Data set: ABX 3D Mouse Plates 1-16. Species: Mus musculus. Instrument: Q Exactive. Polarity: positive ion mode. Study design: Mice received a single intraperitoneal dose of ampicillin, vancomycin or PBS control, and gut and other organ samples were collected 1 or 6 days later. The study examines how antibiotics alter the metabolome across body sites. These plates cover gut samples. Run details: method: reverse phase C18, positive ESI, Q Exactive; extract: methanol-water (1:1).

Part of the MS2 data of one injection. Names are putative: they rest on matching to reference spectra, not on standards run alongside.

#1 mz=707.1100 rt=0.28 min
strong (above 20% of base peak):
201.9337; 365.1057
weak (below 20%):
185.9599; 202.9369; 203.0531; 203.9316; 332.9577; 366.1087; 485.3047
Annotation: Not annotated.

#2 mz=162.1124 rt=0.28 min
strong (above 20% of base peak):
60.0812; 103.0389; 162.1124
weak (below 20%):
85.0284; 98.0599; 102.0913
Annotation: The ion is C7H16NO3+.
Peak assignments: 60.0812 = C3H10N+ (C4H6O3 lost) | 85.0284 = C4H5O2+ (C3H11NO lost) | 102.0913 = C5H12NO+ (C2H4O2 lost) | 103.0389 = C4H7O3+ (C3H9N lost) | 162.1124 = C7H16NO3+ precursor

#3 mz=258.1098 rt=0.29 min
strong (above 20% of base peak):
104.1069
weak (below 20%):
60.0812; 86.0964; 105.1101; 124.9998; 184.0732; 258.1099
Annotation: [M]+, C8H21NO6P, C[N+](C)(C)CCOP(=O)(O)OCC(O)CO, Glycero-3-phosphocholine [level 2]. Compound class: Lipids and lipid-like molecules / Glycerophospholipids.
Peak assignments: 60.0812 = C3H10N+ (C5H11O6P lost) | 86.0964 = C5H12N+ (C3H9O6P lost) | 104.1069 = C5H14NO+ (C3H7O5P lost) | 124.9998 = C2H6O4P+ (C6H15NO2 lost) | 184.0732 = C5H15NO4P+ (C3H6O2 lost) | 258.1099 = C8H21NO6P+ precursor

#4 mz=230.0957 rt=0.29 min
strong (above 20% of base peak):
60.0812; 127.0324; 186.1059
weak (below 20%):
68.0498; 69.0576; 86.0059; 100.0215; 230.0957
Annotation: [M+H]+ of Ergothioneine (C9H15N3O2S); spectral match. C[N+](C)(C)C(Cc1c[nH]c(=S)[nH]1)C(=O)[O-].
Peak assignments: 60.0812 = C3H10N+ protonated trimethylamine | 68.0498 = C4H6N+ (C5H10N2O2S lost) | 86.0059 = C3H4NS+ (C6H12N2O2 lost) | 100.0215 = C4H6NS+ (C5H10N2O2 lost) | 127.0324 = C5H7N2S+ (C4H9NO2 lost) | 186.1059 = C8H16N3S+ (CO2 lost) | 230.0957 = C9H16N3O2S+ precursor

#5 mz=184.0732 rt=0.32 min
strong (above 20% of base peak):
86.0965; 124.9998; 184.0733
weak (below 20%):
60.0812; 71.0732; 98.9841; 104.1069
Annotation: The ion is C5H15NO4P+.
Peak assignments: 60.0812 = C3H10N+ (C2H5O4P lost) | 86.0965 = C5H12N+ (H3PO4 lost) | 98.9841 = H4O4P+ (C5H11N lost) | 124.9998 = C2H6O4P+ (C3H9N lost) | 184.0733 = C5H15NO4P+ precursor
Candidates for C5H14NO4P [M]+, with the chance of each: Phosphocholine, C[N+](C)(C)CCOP(=O)([O-])O 0.48 | not listed 0.52

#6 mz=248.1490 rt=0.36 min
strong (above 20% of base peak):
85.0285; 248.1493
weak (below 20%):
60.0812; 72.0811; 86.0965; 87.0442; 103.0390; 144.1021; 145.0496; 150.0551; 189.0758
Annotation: [M+H]+ of CAR 4:0;O, C11H21NO5; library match, given at the level the spectrum supports.
Peak assignments: 60.0812 = C3H10N+ (C8H12O5 lost) | 85.0285 = C4H5O2+ (C7H17NO3 lost) | 103.0390 = C4H7O3+ (C7H15NO2 lost) | 144.1021 = C7H14NO2+ (C4H8O3 lost) | 189.0758 = C8H13O5+ (C3H9N lost) | 248.1493 = C11H22NO5+ precursor

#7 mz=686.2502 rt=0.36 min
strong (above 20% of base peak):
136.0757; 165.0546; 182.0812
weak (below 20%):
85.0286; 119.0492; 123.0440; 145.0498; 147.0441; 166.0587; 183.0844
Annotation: Precursor ion composition C27H44NO19+; no structure assigned.
Peak assignments: 85.0286 = C4H5O2+ | 119.0492 = C8H7O+ | 123.0440 = C7H7O2+ | 147.0441 = C9H7O2+ | 165.0546 = C9H9O3+ | 182.0812 = C9H12NO3+

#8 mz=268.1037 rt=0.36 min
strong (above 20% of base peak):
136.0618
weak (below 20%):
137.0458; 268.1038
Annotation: Adenosine, Nc1ncnc2c1ncn2C1OC(CO)C(O)C1O; C10H13N5O4, [M+H]+. No standard was run. Likely class: Purine nucleosides.
Peak assignments: 136.0618 = C5H6N5+ protonated adenine | 137.0458 = C5H5N4O+ (C5H9NO3 lost) | 268.1038 = C10H14N5O4+ precursor
Candidates for C10H13N5O4 [M+H]+, with the chance of each: Adenosine, Nc1ncnc2c1ncn2C1OC(CO)C(O)C1O 0.92 | not listed 0.08

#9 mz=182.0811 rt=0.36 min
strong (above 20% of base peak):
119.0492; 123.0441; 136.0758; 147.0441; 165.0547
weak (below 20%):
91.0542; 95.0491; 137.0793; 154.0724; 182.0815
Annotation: Level 2: Tyrosine | C9H11NO3 | [M+H]+ | NC(Cc1ccc(O)cc1)C(=O)O May be an in-source fragment of 7.
Peak assignments: 91.0542 = C7H7+ (C2H5NO3 lost) | 95.0491 = C6H7O+ (C3H5NO2 lost) | 119.0492 = C8H7O+ (CH5NO2 lost) | 123.0441 = C7H7O2+ (C2H5NO lost) | 136.0758 = C8H10NO+ (CH2O2 lost) | 147.0441 = C9H7O2+ (H2O + NH3 lost) | 165.0547 = C9H9O3+ (NH3 lost) | 182.0815 = C9H12NO3+ precursor

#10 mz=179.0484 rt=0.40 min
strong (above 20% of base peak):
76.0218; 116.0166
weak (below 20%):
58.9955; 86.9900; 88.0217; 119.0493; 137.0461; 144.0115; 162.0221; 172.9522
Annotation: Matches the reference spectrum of Cys-gly. Formula C5H10N2O3S, ion [M+H]+, structure NC(CS)C(O)=NCC(=O)O.
Peak assignments: 58.9955 = C2H3S+ (C3H8N2O3 lost) | 76.0218 = C2H6NS+ (C3H5NO3 lost) | 86.9900 = C3H3OS+ (C2H8N2O2 lost) | 116.0166 = C4H6NOS+ (CH5NO2 lost) | 144.0115 = C5H6NO2S+ (H2O + NH3 lost) | 162.0221 = C5H8NO3S+ (NH3 lost)

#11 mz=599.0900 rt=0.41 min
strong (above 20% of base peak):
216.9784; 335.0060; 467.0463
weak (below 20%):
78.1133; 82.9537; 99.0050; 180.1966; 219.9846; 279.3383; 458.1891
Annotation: Unknown.

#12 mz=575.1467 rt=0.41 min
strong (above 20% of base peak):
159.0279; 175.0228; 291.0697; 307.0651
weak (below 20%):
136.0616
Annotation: Unassigned.
